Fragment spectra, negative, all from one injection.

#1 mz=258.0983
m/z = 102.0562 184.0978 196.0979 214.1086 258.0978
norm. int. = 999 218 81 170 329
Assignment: Peaks explained: 214.1086 C10H16NO4-, 196.0979 C10H14NO3-, 184.0978 C9H14NO3-, 102.0562 C4H8NO2-. Ion formula C11H16NO6-; adduct and structure open. Likely class: Carboxylic acids and derivatives. (p = 1.00).

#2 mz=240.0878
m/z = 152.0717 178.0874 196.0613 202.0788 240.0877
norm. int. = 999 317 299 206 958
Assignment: Peaks explained: 178.0874 C10H12NO2-, 152.0717 C8H10NO2-. Ion C11H14NO5-, likely [M-H]- of C11H15NO5; structure open. (p = 0.99).
Ranked candidates for C11H15NO5 [M-H]-: C=C1C(C(=O)O)=NC(C(C(=O)O)C(C)O)C1C (0.07); CC(O)C1C(=O)N2C(C(=O)O)=C(CO)C(C)C12 (0.07); other (0.86)

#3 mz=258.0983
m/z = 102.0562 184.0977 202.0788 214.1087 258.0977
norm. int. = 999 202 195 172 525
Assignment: Ion formula C11H16NO6-; adduct and structure open. Likely class: Carboxylic acids and derivatives. (p = 1.00).

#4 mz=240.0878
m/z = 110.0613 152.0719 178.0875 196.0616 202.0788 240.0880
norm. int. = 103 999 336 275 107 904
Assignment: Fragments: 196.0616 C9H10NO4-, 178.0875 C10H12NO2-, 152.0719 C8H10NO2-. Ion C11H14NO5-, likely [M-H]- of C11H15NO5; structure open. (p = 0.99).
Ranked candidates for C11H15NO5 [M-H]-: C=C1C(C(=O)O)=NC(C(C(=O)O)C(C)O)C1C (0.07); CC(O)C1C(=O)N2C(C(=O)O)=C(CO)C(C)C12 (0.07); other (0.86)

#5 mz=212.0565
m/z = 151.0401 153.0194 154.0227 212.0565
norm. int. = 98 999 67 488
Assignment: Ion formula C9H10NO5-; adduct and structure open. (p = 0.99).

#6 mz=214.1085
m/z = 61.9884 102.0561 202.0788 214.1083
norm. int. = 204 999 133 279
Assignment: Ion formula C10H16NO4-; adduct and structure open. (p = 0.95).

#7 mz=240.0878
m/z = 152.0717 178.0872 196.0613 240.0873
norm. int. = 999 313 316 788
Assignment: Ion C11H14NO5-, likely [M-H]- of C11H15NO5; structure open. (p = 0.99).
Ranked candidates for C11H15NO5 [M-H]-: C=C1C(C(=O)O)=NC(C(C(=O)O)C(C)O)C1C (0.07); CC(O)C1C(=O)N2C(C(=O)O)=C(CO)C(C)C12 (0.07); other (0.86)

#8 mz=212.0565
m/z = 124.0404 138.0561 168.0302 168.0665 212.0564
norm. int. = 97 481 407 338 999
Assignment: Peaks explained: 168.0665 C8H10NO3-, 168.0302 C7H6NO4-, 138.0561 C7H8NO2-, 124.0404 C6H6NO2-. Ion C9H10NO5-, likely [M-H]- of C9H11NO5; structure open. (p = 0.99).

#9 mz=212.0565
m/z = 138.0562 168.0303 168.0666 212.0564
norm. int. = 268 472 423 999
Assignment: Ion C9H10NO5-, likely [M-H]- of C9H11NO5; structure open. (p = 0.99).

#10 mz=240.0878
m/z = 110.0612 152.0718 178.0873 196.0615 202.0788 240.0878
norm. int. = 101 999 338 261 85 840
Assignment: Assigned ions: 196.0615 C9H10NO4-, 178.0873 C10H12NO2-, 152.0718 C8H10NO2-, 110.0612 C6H8NO-. Ion C11H14NO5-, likely [M-H]- of C11H15NO5; structure open. (p = 0.99).
Ranked candidates for C11H15NO5 [M-H]-: C=C1C(C(=O)O)=NC(C(C(=O)O)C(C)O)C1C (0.07); CC(O)C1C(=O)N2C(C(=O)O)=C(CO)C(C)C12 (0.07); other (0.86)

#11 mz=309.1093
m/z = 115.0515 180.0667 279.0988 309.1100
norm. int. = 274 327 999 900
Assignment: Ion C14H17N2O6-, likely [M-H]- of C14H18N2O6; structure open. (p = 0.99).
Ranked candidates for C14H18N2O6 [M-H]-: CC(=O)NC(CO)C(=O)NC(Cc1ccc(O)cc1)C(=O)O (in silico) (0.23); other (0.77)

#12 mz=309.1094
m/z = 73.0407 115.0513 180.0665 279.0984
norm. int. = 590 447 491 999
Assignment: Fragment formulas: 279.0984 C13H15N2O5-, 73.0407 C2H5N2O-. Ion C14H17N2O6-, likely [M-H]- of C14H18N2O6; structure open. Likely class: Carboxylic acids and derivatives. (p = 0.99).
Ranked candidates for C14H18N2O6 [M-H]-: CC(=O)NC(CO)C(=O)NC(Cc1ccc(O)cc1)C(=O)O (in silico) (0.23); other (0.77)

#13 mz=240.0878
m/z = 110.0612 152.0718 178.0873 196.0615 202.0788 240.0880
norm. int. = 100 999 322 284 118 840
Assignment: Ion C11H14NO5-, likely [M-H]- of C11H15NO5; structure open. (p = 0.99).
Ranked candidates for C11H15NO5 [M-H]-: C=C1C(C(=O)O)=NC(C(C(=O)O)C(C)O)C1C (0.07); CC(O)C1C(=O)N2C(C(=O)O)=C(CO)C(C)C12 (0.07); other (0.86)

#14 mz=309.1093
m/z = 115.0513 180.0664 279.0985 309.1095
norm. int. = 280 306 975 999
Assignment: Ion C14H17N2O6-, likely [M-H]- of C14H18N2O6; structure open. Likely class: Carboxylic acids and derivatives. (p = 0.99).
Ranked candidates for C14H18N2O6 [M-H]-: CC(=O)NC(CO)C(=O)NC(Cc1ccc(O)cc1)C(=O)O (in silico) (0.23); other (0.77)

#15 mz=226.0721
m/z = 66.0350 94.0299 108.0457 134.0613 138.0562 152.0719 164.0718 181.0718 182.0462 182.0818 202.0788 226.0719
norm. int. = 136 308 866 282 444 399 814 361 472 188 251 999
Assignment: Ion formula C10H12NO5-; adduct and structure open. (p = 1.00).

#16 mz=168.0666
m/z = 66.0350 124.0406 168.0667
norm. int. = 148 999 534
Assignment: Ion formula C8H10NO3-; adduct and structure open. (p = 1.00).

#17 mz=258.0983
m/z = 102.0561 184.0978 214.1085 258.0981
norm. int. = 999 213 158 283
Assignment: Ion formula C11H16NO6-; adduct and structure open. Likely class: Carboxylic acids and derivatives. (p = 1.00).

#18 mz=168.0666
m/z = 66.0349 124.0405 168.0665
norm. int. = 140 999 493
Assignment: Ion formula C8H10NO3-; adduct and structure open. (p = 1.00).

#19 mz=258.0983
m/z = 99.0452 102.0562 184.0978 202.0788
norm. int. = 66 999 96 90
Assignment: Main product ions: 184.0978 C9H14NO3-, 102.0562 C4H8NO2-, 99.0452 C5H7O2-. Ion formula C11H16NO6-; adduct and structure open. Likely class: Carboxylic acids and derivatives. (p = 1.00).

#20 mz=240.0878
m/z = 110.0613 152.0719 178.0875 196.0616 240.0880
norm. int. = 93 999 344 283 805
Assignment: Peaks explained: 196.0616 C9H10NO4-, 178.0875 C10H12NO2-, 152.0719 C8H10NO2-, 110.0613 C6H8NO-. Ion C11H14NO5-, likely [M-H]- of C11H15NO5; structure open. (p = 0.99).
Ranked candidates for C11H15NO5 [M-H]-: C=C1C(C(=O)O)=NC(C(C(=O)O)C(C)O)C1C (0.07); CC(O)C1C(=O)N2C(C(=O)O)=C(CO)C(C)C12 (0.07); other (0.86)

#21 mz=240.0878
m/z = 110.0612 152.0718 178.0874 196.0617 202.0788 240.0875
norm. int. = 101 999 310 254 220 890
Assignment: Peaks explained: 196.0617 C9H10NO4-, 178.0874 C10H12NO2-, 152.0718 C8H10NO2-, 110.0612 C6H8NO-. Ion C11H14NO5-, likely [M-H]- of C11H15NO5; structure open. (p = 0.99).
Ranked candidates for C11H15NO5 [M-H]-: C=C1C(C(=O)O)=NC(C(C(=O)O)C(C)O)C1C (0.07); CC(O)C1C(=O)N2C(C(=O)O)=C(CO)C(C)C12 (0.07); other (0.86)

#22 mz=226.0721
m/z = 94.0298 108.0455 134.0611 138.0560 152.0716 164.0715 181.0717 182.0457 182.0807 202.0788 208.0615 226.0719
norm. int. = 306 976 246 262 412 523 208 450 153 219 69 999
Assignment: Ion formula C10H12NO5-; adduct and structure open. (p = 1.00).

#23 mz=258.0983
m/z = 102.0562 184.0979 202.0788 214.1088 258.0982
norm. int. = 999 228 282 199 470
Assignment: Ion formula C11H16NO6-; adduct and structure open. Likely class: Carboxylic acids and derivatives. (p = 1.00).

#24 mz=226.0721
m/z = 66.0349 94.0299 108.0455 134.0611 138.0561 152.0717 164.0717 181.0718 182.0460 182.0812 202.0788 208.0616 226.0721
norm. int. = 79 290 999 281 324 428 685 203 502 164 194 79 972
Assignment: Ion formula C10H12NO5-; adduct and structure open. (p = 1.00).

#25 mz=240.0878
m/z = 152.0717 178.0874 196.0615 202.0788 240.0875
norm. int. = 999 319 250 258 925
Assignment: Ion C11H14NO5-, likely [M-H]- of C11H15NO5; structure open. (p = 0.99).
Ranked candidates for C11H15NO5 [M-H]-: C=C1C(C(=O)O)=NC(C(C(=O)O)C(C)O)C1C (0.07); CC(O)C1C(=O)N2C(C(=O)O)=C(CO)C(C)C12 (0.07); other (0.86)

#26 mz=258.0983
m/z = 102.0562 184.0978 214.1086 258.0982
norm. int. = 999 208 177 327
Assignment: Peaks explained: 214.1086 C10H16NO4-, 184.0978 C9H14NO3-, 102.0562 C4H8NO2-. Ion formula C11H16NO6-; adduct and structure open. (p = 1.00).

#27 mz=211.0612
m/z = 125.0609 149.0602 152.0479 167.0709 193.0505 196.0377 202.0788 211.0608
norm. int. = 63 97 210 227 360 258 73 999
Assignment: Peaks explained: 193.0505 C10H9O4-, 167.0709 C9H11O3-, 149.0602 C9H9O2-, 125.0609 C7H9O2-. Ion formula C10H11O5-; adduct and structure open. (p = 1.00).

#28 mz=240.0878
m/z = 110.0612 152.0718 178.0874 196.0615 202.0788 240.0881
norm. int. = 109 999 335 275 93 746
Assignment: Fragment formulas: 196.0615 C9H10NO4-, 178.0874 C10H12NO2-, 152.0718 C8H10NO2-, 110.0612 C6H8NO-. Ion C11H14NO5-, likely [M-H]- of C11H15NO5; structure open. (p = 0.99).
Ranked candidates for C11H15NO5 [M-H]-: C=C1C(C(=O)O)=NC(C(C(=O)O)C(C)O)C1C (0.07); CC(O)C1C(=O)N2C(C(=O)O)=C(CO)C(C)C12 (0.07); other (0.86)

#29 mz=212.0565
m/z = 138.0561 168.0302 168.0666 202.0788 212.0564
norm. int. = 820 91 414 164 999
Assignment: Assigned ions: 168.0666 C8H10NO3-, 168.0302 C7H6NO4-, 138.0561 C7H8NO2-. Ion C9H10NO5-, likely [M-H]- of C9H11NO5; structure open. (p = 0.99).

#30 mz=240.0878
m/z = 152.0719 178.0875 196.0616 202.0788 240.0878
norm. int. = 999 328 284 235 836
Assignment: Fragment formulas: 196.0616 C9H10NO4-, 178.0875 C10H12NO2-, 152.0719 C8H10NO2-. Ion C11H14NO5-, likely [M-H]- of C11H15NO5; structure open. (p = 0.99).
Ranked candidates for C11H15NO5 [M-H]-: C=C1C(C(=O)O)=NC(C(C(=O)O)C(C)O)C1C (0.07); CC(O)C1C(=O)N2C(C(=O)O)=C(CO)C(C)C12 (0.07); other (0.86)
